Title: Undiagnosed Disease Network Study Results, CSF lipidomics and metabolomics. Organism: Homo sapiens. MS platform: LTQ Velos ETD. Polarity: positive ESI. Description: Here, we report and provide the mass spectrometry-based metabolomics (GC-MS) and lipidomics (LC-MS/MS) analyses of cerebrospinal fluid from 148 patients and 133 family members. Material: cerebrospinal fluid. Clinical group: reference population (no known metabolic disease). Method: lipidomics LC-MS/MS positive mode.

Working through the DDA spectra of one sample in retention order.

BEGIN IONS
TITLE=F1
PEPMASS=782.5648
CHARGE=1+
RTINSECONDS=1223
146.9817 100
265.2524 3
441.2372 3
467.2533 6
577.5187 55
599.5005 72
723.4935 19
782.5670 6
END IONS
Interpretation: [M+Na]+ of PC 34:1, C42H82NO8P.
Peaks: 782.5670 C42H82NNaO8P+ (precursor) | 723.4935 C39H73NaO8P+ (C3H9N lost) | 467.2533 C23H41NaO6P+ | 146.9817 C2H5NaO4P+

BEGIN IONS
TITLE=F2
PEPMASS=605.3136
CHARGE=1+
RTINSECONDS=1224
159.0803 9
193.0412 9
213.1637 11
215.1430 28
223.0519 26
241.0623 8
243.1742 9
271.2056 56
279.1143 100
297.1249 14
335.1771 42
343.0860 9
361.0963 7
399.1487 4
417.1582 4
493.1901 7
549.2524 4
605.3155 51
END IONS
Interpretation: Bis (2,4-di-tert-butylphenyl) pentaerythritol diphosphite, C33H50O6P2, [M+H]+, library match (level 2). SMILES C(C)(C)(C)c1cc(C(C)(C)C)ccc1OP1OCC2(CO1)COP(Oc1ccc(C(C)(C)C)cc1C(C)(C)C)OC2.
Peaks: 605.3155 C33H51O6P2+ (precursor) | 271.2056 C19H27O+ | 243.1742 C17H23O+ | 215.1430 C15H19O+ | 213.1637 C16H21+ | 159.0803 C11H11O+

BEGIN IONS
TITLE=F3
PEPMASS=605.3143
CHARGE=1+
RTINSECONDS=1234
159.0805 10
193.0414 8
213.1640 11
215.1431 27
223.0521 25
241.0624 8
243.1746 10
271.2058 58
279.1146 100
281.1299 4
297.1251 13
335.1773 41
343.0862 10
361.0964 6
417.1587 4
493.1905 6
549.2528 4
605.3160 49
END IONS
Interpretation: [M+H]+, C33H50O6P2, CC(C)(C)c1cc(C(C)(C)C)ccc1OP1OCC2(COP(Oc3ccc(C(C)(C)C)cc3C(C)(C)C)OC2)CO1, Bis (2,4-di-tert-butylphenyl) pentaerythritol diphosphite [level 2].
Peaks: 605.3160 C33H51O6P2+ (precursor) | 271.2058 C19H27O+ | 243.1746 C17H23O+ | 223.0521 C11H12O3P+ | 215.1431 C15H19O+ | 213.1640 C16H21+ | 159.0805 C11H11O+

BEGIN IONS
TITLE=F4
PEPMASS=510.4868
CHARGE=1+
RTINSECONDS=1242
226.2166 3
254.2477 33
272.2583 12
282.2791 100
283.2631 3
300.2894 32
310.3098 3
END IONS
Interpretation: Likely formula C32H63NO3 ([M+H]+, ion C32H64NO3+). Class: Fatty Acyls.
Structure candidates for C32H63NO3 [M+H]+, most likely first: 2-(hexadecanoylamino)ethyl tetradecanoate, CCCCCCCCCCCCCCCC(=O)NCCOC(=O)CCCCCCCCCCCCC: 0.24 | N-(2-hydroxyethyl)-N-tetradecanoylhexadecanamide, CCCCCCCCCCCCCCCC(=O)N(CCO)C(=O)CCCCCCCCCCCCC: 0.06 | CCCCCCCCCCCCCCCC(=O)OCCNC(=O)CCCCCCCCCCCCC (in silico): 0.03 | none of these: 0.67
Peaks: 300.2894 C18H38NO2+ | 282.2791 C18H36NO+ | 272.2583 C16H34NO2+ | 254.2477 C16H32NO+

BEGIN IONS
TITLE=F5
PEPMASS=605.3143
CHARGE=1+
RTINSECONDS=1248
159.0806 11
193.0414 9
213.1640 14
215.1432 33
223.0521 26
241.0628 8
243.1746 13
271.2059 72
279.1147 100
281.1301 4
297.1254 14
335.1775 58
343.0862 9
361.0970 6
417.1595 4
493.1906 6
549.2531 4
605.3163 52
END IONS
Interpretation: Level 2: Bis (2,4-di-tert-butylphenyl) pentaerythritol diphosphite | C33H50O6P2 | [M+H]+ | CC(C)(C)c1ccc(OP2OCC3(CO2)COP(Oc2ccc(C(C)(C)C)cc2C(C)(C)C)OC3)c(C(C)(C)C)c1.
Peaks: 605.3163 C33H51O6P2+ (precursor) | 271.2059 C19H27O+ | 243.1746 C17H23O+ | 223.0521 C11H12O3P+ | 215.1432 C15H19O+ | 213.1640 C16H21+ | 159.0806 C11H11O+

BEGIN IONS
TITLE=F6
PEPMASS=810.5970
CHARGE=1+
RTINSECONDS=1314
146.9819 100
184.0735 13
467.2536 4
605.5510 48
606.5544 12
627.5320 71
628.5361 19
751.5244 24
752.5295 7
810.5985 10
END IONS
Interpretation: The ion is C44H86NNaO8P+. Class: Glycerophospholipids.
Peaks: 810.5985 C44H86NNaO8P+ (precursor) | 751.5244 C41H77NaO8P+ (C3H9N lost) | 467.2536 C23H41NaO6P+ | 146.9819 C2H5NaO4P+

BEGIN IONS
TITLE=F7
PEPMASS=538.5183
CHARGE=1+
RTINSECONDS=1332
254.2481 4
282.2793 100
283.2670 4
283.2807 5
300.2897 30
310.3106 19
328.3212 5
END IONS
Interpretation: Likely formula C34H67NO3 ([M+H]+, ion C34H68NO3+).
Structure candidates for C34H67NO3 [M+H]+, most likely first: 2-(hexadecanoylamino)ethyl hexadecanoate, CCCCCCCCCCCCCCCC(=O)NCCOC(=O)CCCCCCCCCCCCCCC: 0.25 | N-hexadecanoyl-N-(2-hydroxyethyl)hexadecanamide, CCCCCCCCCCCCCCCC(=O)N(CCO)C(=O)CCCCCCCCCCCCCCC: 0.06 | none of these: 0.69
Peaks: 328.3212 C20H42NO2+ | 310.3106 C20H40NO+ | 300.2897 C18H38NO2+ | 282.2793 C18H36NO+ | 254.2481 C16H32NO+

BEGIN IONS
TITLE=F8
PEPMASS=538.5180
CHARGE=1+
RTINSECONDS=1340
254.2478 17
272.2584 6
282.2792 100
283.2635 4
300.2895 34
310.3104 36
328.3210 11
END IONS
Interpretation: Likely formula C34H67NO3 ([M+H]+, ion C34H68NO3+).
Structure candidates for C34H67NO3 [M+H]+, most likely first: 2-(hexadecanoylamino)ethyl hexadecanoate, CCCCCCCCCCCCCCCC(=O)NCCOC(=O)CCCCCCCCCCCCCCC: 0.25 | N-hexadecanoyl-N-(2-hydroxyethyl)hexadecanamide, CCCCCCCCCCCCCCCC(=O)N(CCO)C(=O)CCCCCCCCCCCCCCC: 0.06 | none of these: 0.69
Peaks: 328.3210 C20H42NO2+ | 310.3104 C20H40NO+ | 300.2895 C18H38NO2+ | 283.2635 C18H35O2+ | 282.2792 C18H36NO+ | 272.2584 C16H34NO2+ | 254.2478 C16H32NO+
